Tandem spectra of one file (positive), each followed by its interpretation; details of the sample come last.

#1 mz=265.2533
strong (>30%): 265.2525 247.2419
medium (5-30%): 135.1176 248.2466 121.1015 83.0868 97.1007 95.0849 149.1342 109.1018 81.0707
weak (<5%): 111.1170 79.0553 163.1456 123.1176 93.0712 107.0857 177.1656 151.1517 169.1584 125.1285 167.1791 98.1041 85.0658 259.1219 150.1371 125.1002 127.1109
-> The ion is C18H33O+. Estimated probability 1.00. RT 382 s.
Peaks:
  m/z 79.0553 C6H7+
  m/z 81.0707 C6H9+
  m/z 83.0868 C6H11+
  m/z 85.0658 C5H9O+
  m/z 93.0712 C7H9+
  m/z 95.0849 C7H11+
  m/z 97.1007 C7H13+
  m/z 107.0857 C8H11+
  m/z 109.1018 C8H13+
  m/z 111.1170 C8H15+
  m/z 121.1015 C9H13+
  m/z 123.1176 C9H15+
  m/z 127.1109 C8H15O+
  m/z 135.1176 C10H15+
  m/z 167.1791 C12H23+ loss of C6H10O
  m/z 169.1584 C11H21O+ loss of C7H12
  m/z 247.2419 C18H31+ loss of H2O
  m/z 265.2525 precursor

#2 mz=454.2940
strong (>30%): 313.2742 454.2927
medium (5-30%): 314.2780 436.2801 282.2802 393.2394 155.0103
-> [M+H]+ of LPE 16:0, C21H44NO7P (rule-based lipid annotation). Branching and the place of the chain on the backbone are not determined. RT 360 s.
Peaks:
  m/z 155.0103 C3H8O5P+
  m/z 282.2802 C18H36NO+
  m/z 313.2742 C19H37O3+
  m/z 393.2394 C19H38O6P+ loss of C2H7NO
  m/z 436.2801 C21H43NO6P+ loss of H2O
  m/z 454.2927 precursor

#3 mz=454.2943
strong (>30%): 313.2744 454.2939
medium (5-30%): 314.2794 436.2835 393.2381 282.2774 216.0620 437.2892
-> LPE 16:0, C21H44NO7P, [M+H]+; lysophosphatidylethanolamine by its class-specific fragments. The spectrum gives chain length, not branching or attachment site. RT 359 s.
Peaks:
  m/z 216.0620 C5H15NO6P+
  m/z 282.2774 C18H36NO+
  m/z 313.2744 C19H37O3+
  m/z 393.2381 C19H38O6P+ loss of C2H7NO
  m/z 436.2835 C21H43NO6P+ loss of H2O
  m/z 454.2939 precursor

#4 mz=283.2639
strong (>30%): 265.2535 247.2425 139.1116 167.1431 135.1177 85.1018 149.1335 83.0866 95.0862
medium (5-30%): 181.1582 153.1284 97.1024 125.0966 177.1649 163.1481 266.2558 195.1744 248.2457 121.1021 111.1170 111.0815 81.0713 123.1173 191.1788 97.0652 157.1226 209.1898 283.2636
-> The ion is C18H35O2+. Estimated probability 1.00. RT 380 s.
Peaks:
  m/z 83.0866 C6H11+
  m/z 85.1018 C6H13+
  m/z 95.0862 C7H11+
  m/z 97.0652 C6H9O+
  m/z 97.1024 C7H13+
  m/z 111.0815 C7H11O+
  m/z 111.1170 C8H15+
  m/z 121.1021 C9H13+
  m/z 123.1173 C9H15+
  m/z 125.0966 C8H13O+
  m/z 135.1177 C10H15+
  m/z 139.1116 C9H15O+
  m/z 149.1335 C11H17+
  m/z 153.1284 C10H17O+
  m/z 157.1226 C9H17O2+
  m/z 167.1431 C11H19O+
  m/z 181.1582 C12H21O+
  m/z 195.1744 C13H23O+ loss of C5H12O
  m/z 209.1898 C14H25O+ loss of C4H10O
  m/z 247.2425 C18H31+ loss of 2 H2O
  m/z 265.2535 C18H33O+ loss of H2O
  m/z 283.2636 precursor

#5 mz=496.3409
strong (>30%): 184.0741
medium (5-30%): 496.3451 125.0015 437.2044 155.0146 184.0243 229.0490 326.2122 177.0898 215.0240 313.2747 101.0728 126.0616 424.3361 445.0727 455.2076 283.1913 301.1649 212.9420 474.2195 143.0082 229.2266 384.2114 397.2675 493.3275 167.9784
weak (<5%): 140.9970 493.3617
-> The ion is C24H51NO7P+. Estimated probability 0.98. RT 361 s.
Peaks:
  m/z 177.0898 C11H13O2+
  m/z 184.0741 C5H15NO4P+
  m/z 313.2747 C19H37O3+
  m/z 496.3451 precursor

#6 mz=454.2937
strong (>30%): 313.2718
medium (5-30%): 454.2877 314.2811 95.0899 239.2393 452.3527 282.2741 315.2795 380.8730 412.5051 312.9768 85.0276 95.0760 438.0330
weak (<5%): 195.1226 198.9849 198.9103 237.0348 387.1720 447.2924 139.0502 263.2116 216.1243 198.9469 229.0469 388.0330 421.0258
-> Fragments are those of a lysophosphatidylethanolamine. Mass fits LPE 16:0, C21H44NO7P, as [M+H]+. Branching and the place of the chain on the backbone are not determined. RT 346 s.
Peaks:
  m/z 85.0276 C4H5O2+
  m/z 216.1243 C10H18NO4+
  m/z 229.0469 C6H14O7P+
  m/z 313.2718 C19H37O3+
  m/z 454.2877 precursor

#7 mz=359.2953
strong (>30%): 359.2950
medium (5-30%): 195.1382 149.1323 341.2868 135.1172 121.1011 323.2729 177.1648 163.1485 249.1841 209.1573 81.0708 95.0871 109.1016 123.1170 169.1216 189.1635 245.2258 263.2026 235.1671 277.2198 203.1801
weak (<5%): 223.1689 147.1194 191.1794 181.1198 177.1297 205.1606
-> The ion is C24H39O2+. Likely class: Steroids and steroid derivatives. Estimated probability 1.00. RT 369 s.
Peaks:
  m/z 81.0708 C6H9+
  m/z 109.1016 C8H13+
  m/z 121.1011 C9H13+
  m/z 123.1170 C9H15+
  m/z 135.1172 C10H15+
  m/z 149.1323 C11H17+
  m/z 163.1485 C12H19+
  m/z 169.1216 C10H17O2+
  m/z 177.1648 C13H21+
  m/z 189.1635 C14H21+
  m/z 191.1794 C14H23+
  m/z 195.1382 C12H19O2+
  m/z 203.1801 C15H23+
  m/z 223.1689 C14H23O2+
  m/z 245.2258 C18H29+
  m/z 249.1841 C16H25O2+
  m/z 263.2026 C17H27O2+ loss of C7H12
  m/z 323.2729 C24H35+ loss of 2 H2O
  m/z 341.2868 C24H37O+ loss of H2O
  m/z 359.2950 precursor

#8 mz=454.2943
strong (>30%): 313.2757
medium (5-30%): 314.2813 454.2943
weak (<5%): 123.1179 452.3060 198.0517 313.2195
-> Lipid: LPE 16:0 (C21H44NO7P, [M+H]+). RT 347 s.
Peaks:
  m/z 123.1179 C9H15+
  m/z 198.0517 C5H13NO5P+
  m/z 313.2757 C19H37O3+
  m/z 454.2943 precursor

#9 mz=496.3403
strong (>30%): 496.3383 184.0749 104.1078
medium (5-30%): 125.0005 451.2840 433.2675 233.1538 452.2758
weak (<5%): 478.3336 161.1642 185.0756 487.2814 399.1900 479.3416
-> lysophosphatidylcholine; LPC 16:0; C24H50NO7P; [M+H]+. Branching and the place of the chain on the backbone are not determined. RT 370 s.
Peaks:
  m/z 104.1078 C5H14NO+
  m/z 125.0005 C2H6O4P+
  m/z 184.0749 C12H10NO+
  m/z 233.1538 C15H21O2+
  m/z 451.2840 C22H44O7P+ loss of C2H7N
  m/z 452.2758 C21H43NO7P+ loss of C3H8
  m/z 496.3383 precursor

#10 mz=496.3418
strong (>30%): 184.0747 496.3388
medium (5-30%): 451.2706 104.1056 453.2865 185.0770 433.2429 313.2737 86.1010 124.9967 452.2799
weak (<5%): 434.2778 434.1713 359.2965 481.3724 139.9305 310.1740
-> lysophosphatidylcholine; LPC 16:0; C24H50NO7P; [M+H]+. Branching and the place of the chain on the backbone are not determined. RT 369 s.
Peaks:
  m/z 313.2737 C19H37O3+
  m/z 452.2799 C21H43NO7P+ loss of C3H8
  m/z 496.3388 precursor

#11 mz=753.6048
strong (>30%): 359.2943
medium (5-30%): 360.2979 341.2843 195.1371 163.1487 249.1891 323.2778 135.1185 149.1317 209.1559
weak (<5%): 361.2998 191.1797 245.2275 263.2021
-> The ion is C48H81O6+. Likely class: Steroids and steroid derivatives. Estimated probability 1.00. RT 369 s.
Peaks:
  m/z 149.1317 C11H17+
  m/z 163.1487 C12H19+
  m/z 191.1797 C14H23+
  m/z 195.1371 C12H19O2+
  m/z 245.2275 C18H29+
  m/z 263.2021 C17H27O2+
  m/z 341.2843 C24H37O+
  m/z 359.2943 C24H39O2+

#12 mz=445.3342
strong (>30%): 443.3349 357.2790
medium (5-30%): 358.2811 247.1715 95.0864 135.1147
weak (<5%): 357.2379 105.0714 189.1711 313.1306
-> No annotation. RT 400 s.

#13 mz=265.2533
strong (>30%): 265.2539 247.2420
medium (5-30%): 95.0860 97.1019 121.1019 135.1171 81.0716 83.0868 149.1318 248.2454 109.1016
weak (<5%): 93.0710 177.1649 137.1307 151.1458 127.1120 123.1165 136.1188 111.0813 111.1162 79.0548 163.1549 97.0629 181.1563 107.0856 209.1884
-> The ion is C18H33O+. Estimated probability 1.00. RT 381 s.
Peaks:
  m/z 79.0548 C6H7+
  m/z 83.0868 C6H11+
  m/z 93.0710 C7H9+
  m/z 95.0860 C7H11+
  m/z 97.1019 C7H13+
  m/z 107.0856 C8H11+
  m/z 109.1016 C8H13+
  m/z 111.0813 C7H11O+
  m/z 111.1162 C8H15+
  m/z 121.1019 C9H13+
  m/z 123.1165 C9H15+
  m/z 127.1120 C8H15O+
  m/z 135.1171 C10H15+
  m/z 149.1318 C11H17+
  m/z 177.1649 C13H21+ loss of C5H12O
  m/z 247.2420 C18H31+ loss of H2O
  m/z 265.2539 precursor

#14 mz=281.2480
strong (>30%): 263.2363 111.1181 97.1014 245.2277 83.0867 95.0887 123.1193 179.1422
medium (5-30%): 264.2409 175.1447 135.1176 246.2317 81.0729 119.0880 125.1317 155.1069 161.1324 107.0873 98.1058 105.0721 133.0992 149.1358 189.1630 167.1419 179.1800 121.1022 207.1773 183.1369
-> The ion is C18H33O2+. Estimated probability 1.00. RT 359 s.
Peaks:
  m/z 83.0867 C6H11+
  m/z 97.1014 C7H13+
  m/z 111.1181 C8H15+
  m/z 121.1022 C9H13+
  m/z 125.1317 C9H17+
  m/z 135.1176 C10H15+
  m/z 155.1069 C9H15O2+
  m/z 167.1419 C11H19O+
  m/z 179.1422 C12H19O+
  m/z 179.1800 C13H23+
  m/z 183.1369 C11H19O2+ loss of C7H14
  m/z 245.2277 C18H29+ loss of 2 H2O
  m/z 263.2363 C18H31O+ loss of H2O

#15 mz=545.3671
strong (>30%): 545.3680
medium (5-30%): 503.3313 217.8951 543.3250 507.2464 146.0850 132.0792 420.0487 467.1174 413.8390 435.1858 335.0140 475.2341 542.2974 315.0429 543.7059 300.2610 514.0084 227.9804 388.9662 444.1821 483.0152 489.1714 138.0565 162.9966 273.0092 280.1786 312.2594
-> No confident match or formula. RT 332 s.

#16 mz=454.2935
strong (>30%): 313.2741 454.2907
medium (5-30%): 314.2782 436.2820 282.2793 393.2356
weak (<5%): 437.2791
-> [M+H]+ of LPE 16:0, C21H44NO7P (rule-based lipid annotation). The spectrum gives chain length, not branching or attachment site. RT 358 s.
Peaks:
  m/z 282.2793 C18H36NO+
  m/z 313.2741 C19H37O3+
  m/z 436.2820 C21H43NO6P+ loss of H2O
  m/z 454.2907 precursor

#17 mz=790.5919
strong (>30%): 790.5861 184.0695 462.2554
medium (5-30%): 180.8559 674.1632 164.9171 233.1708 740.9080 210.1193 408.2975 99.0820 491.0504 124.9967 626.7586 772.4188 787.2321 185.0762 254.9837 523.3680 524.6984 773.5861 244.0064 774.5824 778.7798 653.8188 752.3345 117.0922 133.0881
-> Unknown. RT 343 s.

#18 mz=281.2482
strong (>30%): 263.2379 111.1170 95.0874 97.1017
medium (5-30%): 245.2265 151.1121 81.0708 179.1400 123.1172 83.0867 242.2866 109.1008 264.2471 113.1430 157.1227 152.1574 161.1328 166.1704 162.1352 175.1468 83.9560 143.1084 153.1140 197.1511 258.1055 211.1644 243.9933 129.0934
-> The ion is C18H33O2+. Estimated probability 1.00. RT 357 s.
Peaks:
  m/z 81.0708 C6H9+
  m/z 83.0867 C6H11+
  m/z 97.1017 C7H13+
  m/z 109.1008 C8H13+
  m/z 111.1170 C8H15+
  m/z 123.1172 C9H15+
  m/z 151.1121 C10H15O+
  m/z 157.1227 C9H17O2+
  m/z 245.2265 C18H29+ loss of 2 H2O
  m/z 263.2379 C18H31O+ loss of H2O

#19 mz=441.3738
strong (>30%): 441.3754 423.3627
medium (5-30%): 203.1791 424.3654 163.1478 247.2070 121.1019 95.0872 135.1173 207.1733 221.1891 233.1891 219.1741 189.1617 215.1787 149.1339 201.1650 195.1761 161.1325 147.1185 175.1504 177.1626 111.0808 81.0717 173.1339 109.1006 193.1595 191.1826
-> The ion is C30H49O2+. Estimated probability 1.00. RT 391 s.
Peaks:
  m/z 109.1006 C8H13+
  m/z 111.0808 C7H11O+
  m/z 121.1019 C9H13+
  m/z 135.1173 C10H15+
  m/z 149.1339 C11H17+
  m/z 161.1325 C12H17+
  m/z 163.1478 C12H19+
  m/z 173.1339 C13H17+
  m/z 177.1626 C13H21+
  m/z 193.1595 C13H21O+
  m/z 201.1650 C15H21+
  m/z 203.1791 C15H23+
  m/z 207.1733 C14H23O+
  m/z 215.1787 C16H23+
  m/z 219.1741 C15H23O+
  m/z 221.1891 C15H25O+
  m/z 233.1891 C16H25O+
  m/z 247.2070 C17H27O+
  m/z 423.3627 C30H47O+ loss of H2O
  m/z 441.3754 precursor

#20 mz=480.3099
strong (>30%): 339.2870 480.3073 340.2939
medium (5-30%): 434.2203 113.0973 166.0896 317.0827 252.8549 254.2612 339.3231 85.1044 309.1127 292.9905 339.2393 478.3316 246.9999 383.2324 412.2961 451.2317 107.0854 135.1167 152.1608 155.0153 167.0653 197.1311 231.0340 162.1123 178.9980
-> lysophosphatidylethanolamine; LPE 18:1; C23H46NO7P; [M+H]+. RT 373 s.
Peaks:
  m/z 107.0854 C8H11+
  m/z 113.0973 C7H13O+
  m/z 135.1167 C10H15+
  m/z 162.1123 C7H16NO3+
  m/z 339.2870 C21H39O3+
  m/z 383.2324 C21H36O4P+ loss of C2H11NO3
  m/z 480.3073 precursor

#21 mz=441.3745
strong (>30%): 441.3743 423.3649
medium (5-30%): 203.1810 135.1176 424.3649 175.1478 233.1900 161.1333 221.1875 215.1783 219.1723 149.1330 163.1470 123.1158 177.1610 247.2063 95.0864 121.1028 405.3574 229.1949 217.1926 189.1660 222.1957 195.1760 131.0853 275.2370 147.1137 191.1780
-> The ion is C30H49O2+. Estimated probability 1.00. RT 390 s.
Peaks:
  m/z 95.0864 C7H11+
  m/z 123.1158 C9H15+
  m/z 131.0853 C10H11+
  m/z 135.1176 C10H15+
  m/z 149.1330 C11H17+
  m/z 161.1333 C12H17+
  m/z 163.1470 C12H19+
  m/z 175.1478 C13H19+
  m/z 191.1780 C14H23+
  m/z 195.1760 C13H23O+
  m/z 203.1810 C15H23+
  m/z 215.1783 C16H23+
  m/z 229.1949 C17H25+
  m/z 233.1900 C16H25O+
  m/z 247.2063 C17H27O+
  m/z 275.2370 C19H31O+
  m/z 423.3649 C30H47O+ loss of H2O
  m/z 441.3743 precursor

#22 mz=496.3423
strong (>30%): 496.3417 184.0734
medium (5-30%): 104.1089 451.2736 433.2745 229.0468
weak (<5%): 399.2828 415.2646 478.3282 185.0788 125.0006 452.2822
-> The ion is C24H51NO7P+. Estimated probability 0.99. RT 371 s.
Peaks:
  m/z 125.0006 C2H6O4P+
  m/z 184.0734 C5H15NO4P+
  m/z 229.0468 C6H14O7P+
  m/z 433.2745 C22H42O6P+ loss of C2H9NO
  m/z 478.3282 C24H49NO6P+ loss of H2O
  m/z 496.3417 precursor

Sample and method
Organism: Homo sapiens
Mass spectrometer: impact
Preparation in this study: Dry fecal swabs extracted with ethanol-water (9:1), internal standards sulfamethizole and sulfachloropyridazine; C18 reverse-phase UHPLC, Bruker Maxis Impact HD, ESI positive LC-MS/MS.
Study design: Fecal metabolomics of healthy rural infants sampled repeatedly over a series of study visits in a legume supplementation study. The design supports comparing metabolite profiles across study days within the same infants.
Material: feces
Time: day 12
Method: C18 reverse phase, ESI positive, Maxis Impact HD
Clinical group: healthy
Extract: ethanol-water (9:1)
Dataset: Malawi Legume Study
Tags: Stool, metabolomics
